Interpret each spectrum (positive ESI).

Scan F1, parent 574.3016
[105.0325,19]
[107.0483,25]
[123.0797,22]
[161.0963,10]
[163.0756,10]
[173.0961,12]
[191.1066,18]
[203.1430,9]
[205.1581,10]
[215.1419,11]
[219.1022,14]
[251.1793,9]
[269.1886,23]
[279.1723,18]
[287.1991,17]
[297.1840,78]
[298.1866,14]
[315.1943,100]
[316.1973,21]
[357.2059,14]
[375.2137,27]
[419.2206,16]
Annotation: Likely formula C31H40O9 ([M+NH4]+, ion C31H44NO9+). (p = 0.99). Retention 179 s.
Peak assignments: 375.2137: C22H31O5+; 357.2059: C22H29O4+; 315.1943: C20H27O3+; 297.1840: C20H25O2+; 287.1991: C19H27O2+; 279.1723: C20H23O+; 269.1886: C19H25O+; 251.1793: C19H23+; 219.1022: C13H15O3+; 215.1419: C15H19O+; 205.1581: C14H21O+; 203.1430: C14H19O+; 191.1066: C12H15O2+; 173.0961: C12H13O+; 163.0756: C10H11O2+; 161.0963: C11H13O+; 123.0797: C8H11O+; 107.0483: C7H7O+; 105.0325: C7H5O+
Candidates for C31H40O9 [M+NH4]+, with the chance of each: 0.24 CC(=O)OC1CC(O)C(C)=CC2C(OC(=O)c3ccccc3)C(C)CC2(OC(C)=O)C(=O)C(C)=CC(O)C1(C)C; 0.76 other

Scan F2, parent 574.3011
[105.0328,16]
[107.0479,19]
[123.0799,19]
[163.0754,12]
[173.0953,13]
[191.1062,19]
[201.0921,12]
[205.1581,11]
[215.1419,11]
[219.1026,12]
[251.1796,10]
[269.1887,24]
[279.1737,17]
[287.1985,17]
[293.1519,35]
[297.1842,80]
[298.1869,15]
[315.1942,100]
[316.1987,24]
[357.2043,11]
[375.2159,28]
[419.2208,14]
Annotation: Likely formula C31H40O9 ([M+NH4]+, ion C31H44NO9+). (p = 0.98). Retention 184 s.
Peak assignments: 375.2159: C22H31O5+; 357.2043: C22H29O4+; 315.1942: C20H27O3+; 297.1842: C20H25O2+; 293.1519: C20H21O2+; 287.1985: C19H27O2+; 279.1737: C20H23O+; 269.1887: C19H25O+; 251.1796: C19H23+; 219.1026: C13H15O3+; 215.1419: C15H19O+; 205.1581: C14H21O+; 201.0921: C13H13O2+; 191.1062: C12H15O2+; 173.0953: C12H13O+; 163.0754: C10H11O2+; 123.0799: C8H11O+; 107.0479: C7H7O+; 105.0328: C7H5O+
Candidates for C31H40O9 [M+NH4]+, with the chance of each: 0.24 CC(=O)OC1CC(O)C(C)=CC2C(OC(=O)c3ccccc3)C(C)CC2(OC(C)=O)C(=O)C(C)=CC(O)C1(C)C; 0.76 other

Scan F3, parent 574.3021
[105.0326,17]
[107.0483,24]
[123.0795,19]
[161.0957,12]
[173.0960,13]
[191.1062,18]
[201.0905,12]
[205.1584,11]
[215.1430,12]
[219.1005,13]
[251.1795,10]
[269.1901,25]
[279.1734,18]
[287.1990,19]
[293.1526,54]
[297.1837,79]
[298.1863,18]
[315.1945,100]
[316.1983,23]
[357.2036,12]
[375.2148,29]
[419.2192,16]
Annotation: Likely formula C31H40O9 ([M+NH4]+, ion C31H44NO9+). (p = 0.99). Retention 185 s.
Peak assignments: 375.2148: C22H31O5+; 357.2036: C22H29O4+; 315.1945: C20H27O3+; 297.1837: C20H25O2+; 293.1526: C20H21O2+; 287.1990: C19H27O2+; 279.1734: C20H23O+; 269.1901: C19H25O+; 251.1795: C19H23+; 219.1005: C13H15O3+; 215.1430: C15H19O+; 205.1584: C14H21O+; 201.0905: C13H13O2+; 191.1062: C12H15O2+; 173.0960: C12H13O+; 161.0957: C11H13O+; 123.0795: C8H11O+; 107.0483: C7H7O+; 105.0326: C7H5O+
Candidates for C31H40O9 [M+NH4]+, with the chance of each: 0.24 CC(=O)OC1CC(O)C(C)=CC2C(OC(=O)c3ccccc3)C(C)CC2(OC(C)=O)C(=O)C(C)=CC(O)C1(C)C; 0.76 other

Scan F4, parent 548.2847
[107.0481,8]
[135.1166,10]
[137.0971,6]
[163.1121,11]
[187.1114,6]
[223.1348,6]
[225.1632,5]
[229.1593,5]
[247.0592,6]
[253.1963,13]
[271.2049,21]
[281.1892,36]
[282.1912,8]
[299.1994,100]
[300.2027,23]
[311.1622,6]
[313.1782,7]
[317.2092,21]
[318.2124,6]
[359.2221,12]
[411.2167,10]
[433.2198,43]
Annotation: Likely formula C29H38O9 ([M+NH4]+, ion C29H42NO9+). Likely class: Prenol lipids. (p = 0.95). Retention 184 s.
Peak assignments: 433.2198: C24H33O7+; 411.2167: C25H31O5+; 359.2221: C22H31O4+; 317.2092: C20H29O3+; 313.1782: C20H25O3+; 311.1622: C20H23O3+; 299.1994: C20H27O2+; 281.1892: C20H25O+; 271.2049: C19H27O+; 253.1963: C19H25+; 247.0592: C13H11O5+; 229.1593: C16H21O+; 225.1632: C17H21+; 187.1114: C13H15O+; 163.1121: C11H15O+; 137.0971: C9H13O+; 135.1166: C10H15+; 107.0481: C7H7O+

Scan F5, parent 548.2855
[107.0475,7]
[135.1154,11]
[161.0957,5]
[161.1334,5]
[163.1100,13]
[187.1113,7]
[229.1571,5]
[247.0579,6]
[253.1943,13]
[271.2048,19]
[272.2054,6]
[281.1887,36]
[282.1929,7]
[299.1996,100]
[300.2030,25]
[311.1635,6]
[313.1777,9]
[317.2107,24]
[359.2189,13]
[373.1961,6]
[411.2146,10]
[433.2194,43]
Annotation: Likely formula C29H38O9 ([M+NH4]+, ion C29H42NO9+). Likely class: Prenol lipids. (p = 0.96). Retention 183 s.
Peak assignments: 433.2194: C24H33O7+; 411.2146: C25H31O5+; 373.1961: C22H29O5+; 359.2189: C22H31O4+; 317.2107: C20H29O3+; 313.1777: C20H25O3+; 311.1635: C20H23O3+; 299.1996: C20H27O2+; 281.1887: C20H25O+; 271.2048: C19H27O+; 253.1943: C19H25+; 247.0579: C13H11O5+; 229.1571: C16H21O+; 187.1113: C13H15O+; 163.1100: C11H15O+; 161.1334: C12H17+; 161.0957: C11H13O+; 135.1154: C10H15+; 107.0475: C7H7O+

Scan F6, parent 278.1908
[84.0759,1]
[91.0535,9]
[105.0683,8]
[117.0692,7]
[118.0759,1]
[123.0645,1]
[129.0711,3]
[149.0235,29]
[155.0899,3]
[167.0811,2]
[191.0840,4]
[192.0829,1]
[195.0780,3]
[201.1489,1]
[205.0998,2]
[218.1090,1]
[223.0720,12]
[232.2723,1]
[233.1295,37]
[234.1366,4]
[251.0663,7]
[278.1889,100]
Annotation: Composition C20H24N+; not identified further. Likely class: Dibenzocycloheptenes. (p = 1.00). Retention 177 s.
Peak assignments: 278.1889: precursor; 233.1295: C18H17+ (loss of C2H7N); 205.0998: C16H13+ (loss of C4H11N); 191.0840: C15H11+ (loss of C5H13N); 129.0711: C10H9+; 117.0692: C9H9+; 105.0683: C8H9+; 91.0535: C7H7+

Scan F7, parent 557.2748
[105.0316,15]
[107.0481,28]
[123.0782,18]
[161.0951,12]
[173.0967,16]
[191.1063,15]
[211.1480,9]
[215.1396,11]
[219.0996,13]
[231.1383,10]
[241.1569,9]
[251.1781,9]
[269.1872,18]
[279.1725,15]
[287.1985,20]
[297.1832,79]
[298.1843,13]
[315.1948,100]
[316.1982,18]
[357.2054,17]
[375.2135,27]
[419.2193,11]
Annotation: Likely formula C31H40O9 ([M+H]+, ion C31H41O9+). (p = 0.97). Retention 179 s.
Peak assignments: 419.2193: C27H31O4+; 357.2054: C22H29O4+; 315.1948: C20H27O3+; 297.1832: C20H25O2+; 287.1985: C19H27O2+; 279.1725: C20H23O+; 269.1872: C19H25O+; 251.1781: C19H23+; 241.1569: C17H21O+; 231.1383: C15H19O2+; 219.0996: C13H15O3+; 211.1480: C16H19+; 191.1063: C12H15O2+; 173.0967: C12H13O+; 161.0951: C11H13O+; 107.0481: C7H7O+; 105.0316: C7H5O+

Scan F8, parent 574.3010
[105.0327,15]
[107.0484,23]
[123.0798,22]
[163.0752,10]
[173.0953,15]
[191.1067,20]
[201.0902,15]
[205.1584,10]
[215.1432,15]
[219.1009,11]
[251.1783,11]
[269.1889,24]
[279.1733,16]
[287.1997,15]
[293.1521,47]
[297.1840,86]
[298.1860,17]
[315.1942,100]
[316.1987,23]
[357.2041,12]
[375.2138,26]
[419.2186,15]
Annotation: Likely formula C31H40O9 ([M+NH4]+, ion C31H44NO9+). (p = 0.99). Retention 186 s.
Peak assignments: 375.2138: C22H31O5+; 357.2041: C22H29O4+; 315.1942: C20H27O3+; 297.1840: C20H25O2+; 293.1521: C20H21O2+; 287.1997: C19H27O2+; 279.1733: C20H23O+; 269.1889: C19H25O+; 251.1783: C19H23+; 219.1009: C13H15O3+; 215.1432: C15H19O+; 205.1584: C14H21O+; 201.0902: C13H13O2+; 191.1067: C12H15O2+; 173.0953: C12H13O+; 163.0752: C10H11O2+; 123.0798: C8H11O+; 107.0484: C7H7O+; 105.0327: C7H5O+
Candidates for C31H40O9 [M+NH4]+, with the chance of each: 0.24 CC(=O)OC1CC(O)C(C)=CC2C(OC(=O)c3ccccc3)C(C)CC2(OC(C)=O)C(=O)C(C)=CC(O)C1(C)C; 0.76 other

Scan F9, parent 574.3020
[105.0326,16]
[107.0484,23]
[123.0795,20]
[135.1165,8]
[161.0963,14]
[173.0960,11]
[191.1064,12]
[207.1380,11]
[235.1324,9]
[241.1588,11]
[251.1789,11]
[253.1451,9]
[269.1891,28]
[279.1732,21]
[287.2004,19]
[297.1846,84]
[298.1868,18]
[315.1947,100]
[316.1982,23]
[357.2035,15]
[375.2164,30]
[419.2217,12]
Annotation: Likely formula C31H40O9 ([M+NH4]+, ion C31H44NO9+). (p = 0.99). Retention 176 s.
Peak assignments: 419.2217: C20H35O9+; 375.2164: C22H31O5+; 357.2035: C22H29O4+; 315.1947: C20H27O3+; 297.1846: C20H25O2+; 287.2004: C19H27O2+; 279.1732: C20H23O+; 269.1891: C19H25O+; 251.1789: C19H23+; 241.1588: C17H21O+; 235.1324: C14H19O3+; 207.1380: C13H19O2+; 191.1064: C12H15O2+; 173.0960: C12H13O+; 161.0963: C11H13O+; 135.1165: C10H15+; 123.0795: C8H11O+; 107.0484: C7H7O+; 105.0326: C7H5O+
Candidates for C31H40O9 [M+NH4]+, with the chance of each: 0.24 CC(=O)OC1CC(O)C(C)=CC2C(OC(=O)c3ccccc3)C(C)CC2(OC(C)=O)C(=O)C(C)=CC(O)C1(C)C; 0.76 other

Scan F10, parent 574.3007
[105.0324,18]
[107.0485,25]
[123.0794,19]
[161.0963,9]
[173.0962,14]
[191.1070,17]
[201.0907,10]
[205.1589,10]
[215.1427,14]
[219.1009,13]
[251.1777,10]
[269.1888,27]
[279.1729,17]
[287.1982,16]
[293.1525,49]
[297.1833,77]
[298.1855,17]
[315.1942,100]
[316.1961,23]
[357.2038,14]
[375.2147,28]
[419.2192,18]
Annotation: Likely formula C31H40O9 ([M+NH4]+, ion C31H44NO9+). (p = 0.99). Retention 185 s.
Peak assignments: 375.2147: C22H31O5+; 357.2038: C22H29O4+; 315.1942: C20H27O3+; 297.1833: C20H25O2+; 293.1525: C20H21O2+; 287.1982: C19H27O2+; 279.1729: C20H23O+; 269.1888: C19H25O+; 251.1777: C19H23+; 219.1009: C13H15O3+; 215.1427: C15H19O+; 205.1589: C14H21O+; 201.0907: C13H13O2+; 191.1070: C12H15O2+; 173.0962: C12H13O+; 161.0963: C11H13O+; 123.0794: C8H11O+; 107.0485: C7H7O+; 105.0324: C7H5O+
Candidates for C31H40O9 [M+NH4]+, with the chance of each: 0.24 CC(=O)OC1CC(O)C(C)=CC2C(OC(=O)c3ccccc3)C(C)CC2(OC(C)=O)C(=O)C(C)=CC(O)C1(C)C; 0.76 other

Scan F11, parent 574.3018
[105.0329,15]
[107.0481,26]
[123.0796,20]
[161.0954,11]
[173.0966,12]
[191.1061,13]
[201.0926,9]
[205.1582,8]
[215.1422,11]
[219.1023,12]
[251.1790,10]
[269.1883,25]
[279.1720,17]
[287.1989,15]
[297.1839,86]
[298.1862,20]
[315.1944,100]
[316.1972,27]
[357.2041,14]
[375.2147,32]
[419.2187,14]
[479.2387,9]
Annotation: Likely formula C31H40O9 ([M+NH4]+, ion C31H44NO9+). (p = 0.99). Retention 178 s.
Peak assignments: 479.2387: C29H35O6+ (loss of C2H9NO3); 375.2147: C22H31O5+; 357.2041: C22H29O4+; 315.1944: C20H27O3+; 297.1839: C20H25O2+; 287.1989: C19H27O2+; 279.1720: C20H23O+; 269.1883: C19H25O+; 251.1790: C19H23+; 219.1023: C13H15O3+; 215.1422: C15H19O+; 205.1582: C14H21O+; 201.0926: C13H13O2+; 191.1061: C12H15O2+; 173.0966: C12H13O+; 161.0954: C11H13O+; 123.0796: C8H11O+; 107.0481: C7H7O+; 105.0329: C7H5O+
Candidates for C31H40O9 [M+NH4]+, with the chance of each: 0.24 CC(=O)OC1CC(O)C(C)=CC2C(OC(=O)c3ccccc3)C(C)CC2(OC(C)=O)C(=O)C(C)=CC(O)C1(C)C; 0.76 other

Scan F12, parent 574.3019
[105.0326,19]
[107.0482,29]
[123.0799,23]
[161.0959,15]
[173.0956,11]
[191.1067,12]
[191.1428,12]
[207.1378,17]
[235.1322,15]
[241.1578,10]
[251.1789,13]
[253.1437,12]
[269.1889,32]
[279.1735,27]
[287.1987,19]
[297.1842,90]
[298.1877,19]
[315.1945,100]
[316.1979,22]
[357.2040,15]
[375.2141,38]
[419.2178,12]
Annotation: Likely formula C31H40O9 ([M+NH4]+, ion C31H44NO9+). (p = 0.98). Retention 175 s.
Peak assignments: 375.2141: C22H31O5+; 357.2040: C22H29O4+; 315.1945: C20H27O3+; 297.1842: C20H25O2+; 287.1987: C19H27O2+; 279.1735: C20H23O+; 269.1889: C19H25O+; 253.1437: C14H21O4+; 251.1789: C19H23+; 241.1578: C17H21O+; 235.1322: C14H19O3+; 207.1378: C13H19O2+; 191.1428: C13H19O+; 191.1067: C12H15O2+; 173.0956: C12H13O+; 161.0959: C11H13O+; 123.0799: C8H11O+; 107.0482: C7H7O+; 105.0326: C7H5O+

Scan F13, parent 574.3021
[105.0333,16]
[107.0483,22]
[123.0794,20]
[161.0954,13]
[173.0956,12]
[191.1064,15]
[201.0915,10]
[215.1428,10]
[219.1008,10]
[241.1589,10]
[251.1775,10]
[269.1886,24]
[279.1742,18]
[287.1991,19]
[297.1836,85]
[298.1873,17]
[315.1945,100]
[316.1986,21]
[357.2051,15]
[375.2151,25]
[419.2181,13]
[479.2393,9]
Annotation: Likely formula C31H40O9 ([M+NH4]+, ion C31H44NO9+). (p = 0.99). Retention 177 s.
Peak assignments: 479.2393: C29H35O6+ (loss of C2H9NO3); 375.2151: C22H31O5+; 357.2051: C22H29O4+; 315.1945: C20H27O3+; 297.1836: C20H25O2+; 287.1991: C19H27O2+; 279.1742: C20H23O+; 269.1886: C19H25O+; 251.1775: C19H23+; 241.1589: C17H21O+; 219.1008: C13H15O3+; 215.1428: C15H19O+; 201.0915: C13H13O2+; 191.1064: C12H15O2+; 173.0956: C12H13O+; 161.0954: C11H13O+; 123.0794: C8H11O+; 107.0483: C7H7O+; 105.0333: C7H5O+
Candidates for C31H40O9 [M+NH4]+, with the chance of each: 0.24 CC(=O)OC1CC(O)C(C)=CC2C(OC(=O)c3ccccc3)C(C)CC2(OC(C)=O)C(=O)C(C)=CC(O)C1(C)C; 0.76 other

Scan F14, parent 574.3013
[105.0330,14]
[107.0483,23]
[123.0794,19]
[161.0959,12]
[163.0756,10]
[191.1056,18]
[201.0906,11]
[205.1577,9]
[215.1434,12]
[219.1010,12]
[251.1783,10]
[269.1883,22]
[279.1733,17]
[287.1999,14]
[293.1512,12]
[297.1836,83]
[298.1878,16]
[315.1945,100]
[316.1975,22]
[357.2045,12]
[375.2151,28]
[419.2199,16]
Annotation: Likely formula C31H40O9 ([M+NH4]+, ion C31H44NO9+). (p = 0.99). Retention 182 s.
Peak assignments: 375.2151: C22H31O5+; 357.2045: C22H29O4+; 315.1945: C20H27O3+; 297.1836: C20H25O2+; 293.1512: C20H21O2+; 287.1999: C19H27O2+; 279.1733: C20H23O+; 269.1883: C19H25O+; 251.1783: C19H23+; 219.1010: C13H15O3+; 215.1434: C15H19O+; 205.1577: C14H21O+; 201.0906: C13H13O2+; 191.1056: C12H15O2+; 163.0756: C10H11O2+; 161.0959: C11H13O+; 123.0794: C8H11O+; 107.0483: C7H7O+; 105.0330: C7H5O+
Candidates for C31H40O9 [M+NH4]+, with the chance of each: 0.24 CC(=O)OC1CC(O)C(C)=CC2C(OC(=O)c3ccccc3)C(C)CC2(OC(C)=O)C(=O)C(C)=CC(O)C1(C)C; 0.76 other

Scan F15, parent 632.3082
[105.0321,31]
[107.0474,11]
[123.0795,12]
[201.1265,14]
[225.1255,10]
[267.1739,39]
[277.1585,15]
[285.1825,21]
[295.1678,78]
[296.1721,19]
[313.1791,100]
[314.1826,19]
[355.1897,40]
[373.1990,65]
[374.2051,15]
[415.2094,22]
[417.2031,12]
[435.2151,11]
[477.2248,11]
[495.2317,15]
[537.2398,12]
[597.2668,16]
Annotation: Likely formula C33H42O11 ([M+NH4]+, ion C33H46NO11+). Likely class: Prenol lipids. (p = 0.96). Retention 175 s.
Peak assignments: 597.2668: C33H41O10+ (loss of H2O + NH3); 495.2317: C29H35O7+; 435.2151: C27H31O5+; 415.2094: C24H31O6+; 373.1990: C22H29O5+; 355.1897: C22H27O4+; 313.1791: C20H25O3+; 295.1678: C20H23O2+; 285.1825: C19H25O2+; 277.1585: C20H21O+; 267.1739: C19H23O+; 225.1255: C16H17O+; 201.1265: C14H17O+; 123.0795: C8H11O+; 107.0474: C7H7O+; 105.0321: C7H5O+

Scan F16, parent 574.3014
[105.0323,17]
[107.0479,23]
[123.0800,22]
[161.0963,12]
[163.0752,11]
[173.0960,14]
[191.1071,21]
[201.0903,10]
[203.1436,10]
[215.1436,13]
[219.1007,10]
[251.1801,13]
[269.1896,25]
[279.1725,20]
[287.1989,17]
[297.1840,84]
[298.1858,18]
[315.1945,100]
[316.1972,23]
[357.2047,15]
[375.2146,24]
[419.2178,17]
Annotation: Likely formula C31H40O9 ([M+NH4]+, ion C31H44NO9+). (p = 0.99). Retention 180 s.
Peak assignments: 375.2146: C22H31O5+; 357.2047: C22H29O4+; 315.1945: C20H27O3+; 297.1840: C20H25O2+; 287.1989: C19H27O2+; 279.1725: C20H23O+; 269.1896: C19H25O+; 251.1801: C19H23+; 219.1007: C13H15O3+; 215.1436: C15H19O+; 203.1436: C14H19O+; 201.0903: C13H13O2+; 191.1071: C12H15O2+; 173.0960: C12H13O+; 163.0752: C10H11O2+; 161.0963: C11H13O+; 123.0800: C8H11O+; 107.0479: C7H7O+; 105.0323: C7H5O+
Candidates for C31H40O9 [M+NH4]+, with the chance of each: 0.24 CC(=O)OC1CC(O)C(C)=CC2C(OC(=O)c3ccccc3)C(C)CC2(OC(C)=O)C(=O)C(C)=CC(O)C1(C)C; 0.76 other

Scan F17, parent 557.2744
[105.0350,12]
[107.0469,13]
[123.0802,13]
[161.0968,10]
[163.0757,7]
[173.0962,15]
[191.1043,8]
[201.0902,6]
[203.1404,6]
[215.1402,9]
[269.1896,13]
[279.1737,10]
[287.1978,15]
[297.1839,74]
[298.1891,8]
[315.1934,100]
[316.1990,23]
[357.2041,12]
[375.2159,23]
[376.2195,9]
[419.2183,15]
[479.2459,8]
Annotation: Likely formula C31H40O9 ([M+H]+, ion C31H41O9+). (p = 0.97). Retention 178 s.
Peak assignments: 479.2459: C29H35O6+ (loss of C2H6O3); 419.2183: C27H31O4+; 375.2159: C22H31O5+; 357.2041: C22H29O4+; 315.1934: C20H27O3+; 297.1839: C20H25O2+; 287.1978: C19H27O2+; 279.1737: C20H23O+; 269.1896: C19H25O+; 215.1402: C15H19O+; 203.1404: C14H19O+; 201.0902: C13H13O2+; 191.1043: C12H15O2+; 173.0962: C12H13O+; 163.0757: C10H11O2+; 161.0968: C11H13O+; 123.0802: C8H11O+; 105.0350: C7H5O+

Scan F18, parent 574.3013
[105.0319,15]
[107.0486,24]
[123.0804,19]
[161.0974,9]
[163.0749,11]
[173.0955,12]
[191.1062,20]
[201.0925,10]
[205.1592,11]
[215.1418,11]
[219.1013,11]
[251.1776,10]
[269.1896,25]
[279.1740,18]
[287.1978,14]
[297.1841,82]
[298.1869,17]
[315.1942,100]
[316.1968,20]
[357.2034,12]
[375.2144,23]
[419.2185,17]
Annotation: Likely formula C31H40O9 ([M+NH4]+, ion C31H44NO9+). (p = 0.99). Retention 181 s.
Peak assignments: 375.2144: C22H31O5+; 357.2034: C22H29O4+; 315.1942: C20H27O3+; 297.1841: C20H25O2+; 287.1978: C19H27O2+; 279.1740: C20H23O+; 269.1896: C19H25O+; 251.1776: C19H23+; 219.1013: C13H15O3+; 215.1418: C15H19O+; 205.1592: C14H21O+; 201.0925: C13H13O2+; 191.1062: C12H15O2+; 173.0955: C12H13O+; 163.0749: C10H11O2+; 161.0974: C11H13O+; 123.0804: C8H11O+; 107.0486: C7H7O+; 105.0319: C7H5O+
Candidates for C31H40O9 [M+NH4]+, with the chance of each: 0.24 CC(=O)OC1CC(O)C(C)=CC2C(OC(=O)c3ccccc3)C(C)CC2(OC(C)=O)C(=O)C(C)=CC(O)C1(C)C; 0.76 other

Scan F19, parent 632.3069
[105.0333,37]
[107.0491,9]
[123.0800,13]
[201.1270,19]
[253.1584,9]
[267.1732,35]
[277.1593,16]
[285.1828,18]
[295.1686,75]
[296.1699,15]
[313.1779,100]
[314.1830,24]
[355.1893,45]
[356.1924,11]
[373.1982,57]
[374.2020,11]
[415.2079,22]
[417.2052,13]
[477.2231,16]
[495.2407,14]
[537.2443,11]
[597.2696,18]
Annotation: Likely formula C33H42O11 ([M+NH4]+, ion C33H46NO11+). (p = 0.98). Retention 176 s.
Peak assignments: 597.2696: C33H41O10+ (loss of H2O + NH3); 537.2443: C31H37O8+ (loss of C2H9NO3); 495.2407: C29H35O7+; 415.2079: C24H31O6+; 373.1982: C22H29O5+; 355.1893: C22H27O4+; 313.1779: C20H25O3+; 295.1686: C20H23O2+; 285.1828: C19H25O2+; 277.1593: C20H21O+; 267.1732: C19H23O+; 253.1584: C18H21O+; 201.1270: C14H17O+; 123.0800: C8H11O+; 107.0491: C7H7O+; 105.0333: C7H5O+

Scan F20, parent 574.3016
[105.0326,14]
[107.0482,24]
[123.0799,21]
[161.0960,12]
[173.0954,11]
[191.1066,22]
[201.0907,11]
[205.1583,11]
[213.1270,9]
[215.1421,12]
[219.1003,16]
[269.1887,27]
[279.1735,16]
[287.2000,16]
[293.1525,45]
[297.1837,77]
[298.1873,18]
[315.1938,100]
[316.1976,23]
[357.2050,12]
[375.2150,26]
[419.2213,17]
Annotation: Likely formula C31H40O9 ([M+NH4]+, ion C31H44NO9+). (p = 0.99). Retention 187 s.
Peak assignments: 375.2150: C22H31O5+; 357.2050: C22H29O4+; 315.1938: C20H27O3+; 297.1837: C20H25O2+; 293.1525: C20H21O2+; 287.2000: C19H27O2+; 279.1735: C20H23O+; 269.1887: C19H25O+; 219.1003: C13H15O3+; 215.1421: C15H19O+; 213.1270: C15H17O+; 205.1583: C14H21O+; 201.0907: C13H13O2+; 191.1066: C12H15O2+; 173.0954: C12H13O+; 161.0960: C11H13O+; 123.0799: C8H11O+; 107.0482: C7H7O+; 105.0326: C7H5O+
Candidates for C31H40O9 [M+NH4]+, with the chance of each: 0.24 CC(=O)OC1CC(O)C(C)=CC2C(OC(=O)c3ccccc3)C(C)CC2(OC(C)=O)C(=O)C(C)=CC(O)C1(C)C; 0.76 other

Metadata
Sample origin: Euphorbia weberbaueri
Instrument: Maxis II q-TOF
Preparation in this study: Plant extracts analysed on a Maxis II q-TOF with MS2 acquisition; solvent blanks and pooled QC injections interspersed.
Study: Various plant parts
Tags: Euphorbia, LC-MS
